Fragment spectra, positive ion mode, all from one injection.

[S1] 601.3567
70.065 100 "C4H8N+"; 74.060 12 "C3H8NO+"; 84.081 3; 86.096 60 "C5H12N+"; 98.060 9 "C5H8NO+"; 126.055 3; 171.113 18 "C8H15N2O2+"; 183.149 15 "C10H19N2O+"; 199.107 9 "C9H15N2O3+"; 211.145 6 "C11H19N2O2+"; 213.124 5 "C10H17N2O3+"; 310.176 3; 312.192 10 "C15H26N3O4+"; 383.228 15; 407.229 4 "C20H31N4O5+ loss of C7H18N2O4"; 484.278 8; 583.336 4; 601.353 24 "precursor"
Which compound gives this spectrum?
C27H49N6O9+; most likely C27H48N6O9 as [M+H]+. No structure assigned. (p = 0.92). It comes off at 3.9 min.
Chance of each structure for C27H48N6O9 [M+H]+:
CCC(C)C(NC(=O)C1CCCN1C(=O)C(N)C(C)O)C(=O)NC(C)C(=O)NC(C(=O)NC(C(=O)O)C(C)C)C(C)O (in silico) 0.15
none of these 0.85

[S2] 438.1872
72.081 100 "C4H10N+"; 85.040 17 "C3H5N2O+"; 88.039 28 "C3H6NO2+"; 91.054 9 "C7H7+"; 114.091 96 "C6H12NO+"; 119.049 18 "C8H7O+"; 123.044 13 "C7H7O2+"; 136.076 75 "C8H10NO+"; 142.086 50 "C7H12NO2+"; 165.055 54 "C9H9O3+"; 182.081 57 "C9H12NO3+"; 216.066 13; 237.087 8 "C11H13N2O4+"; 251.103 17 "C12H15N2O4+ loss of C8H13NO4"; 257.113 9 "C11H17N2O5+ loss of C9H11NO3"; 262.071 14 "C13H12NO5+ loss of C7H16N2O3"; 279.097 11 "C13H15N2O5+ loss of C7H13NO3"; 297.108 62 "C13H17N2O6+ loss of C7H11NO2"
What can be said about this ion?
C20H28N3O8+; most likely C20H27N3O8 as [M+H]+. No structure assigned. (p = 0.98). It comes off at 3.9 min.
Chance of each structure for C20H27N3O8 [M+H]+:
CC(=O)NC(C(=O)NC(CC(=O)O)C(=O)NC(Cc1ccc(O)cc1)C(=O)O)C(C)C (in silico) 0.22
none of these 0.78

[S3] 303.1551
81.070 12 "C6H9+"; 84.044 55 "C4H6NO+"; 84.987 3; 86.060 12 "C4H8NO+"; 86.096 86 "C5H12N+"; 99.081 10 "C6H11O+"; 100.083 4; 130.050 100 "C5H8NO3+ loss of C8H15NO3"; 130.844 4; 132.102 25 "C6H14NO2+ loss of C7H9NO4"; 152.107 6 "C9H14NO+ loss of C4H9NO5"; 172.059 7 "C7H10NO4+ loss of C6H13NO2"; 198.112 25 "C10H16NO3+ loss of C3H7NO3"; 226.894 5; 257.150 9 "C12H21N2O4+ loss of CH2O2"; 259.220 4; 261.145 4; 303.155 5 "precursor"
What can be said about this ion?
C13H23N2O6+; most likely C13H22N2O6 as [M+H]+. No structure assigned. (p = 0.98). It comes off at 3.9 min.
Chance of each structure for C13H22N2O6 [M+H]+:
CC(=O)NC(CCC(=O)NC(CC(C)C)C(=O)O)C(=O)O (in silico) 0.19
none of these 0.81

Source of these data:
Species: Mus musculus
Acquired on: Q Exactive
Preparation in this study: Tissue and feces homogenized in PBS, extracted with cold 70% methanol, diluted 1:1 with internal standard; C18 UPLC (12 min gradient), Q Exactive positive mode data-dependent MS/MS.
Run details: genotype: wild type; material: liver; extract: 70% methanol
Data set: BAAT knockout mouse metabolome
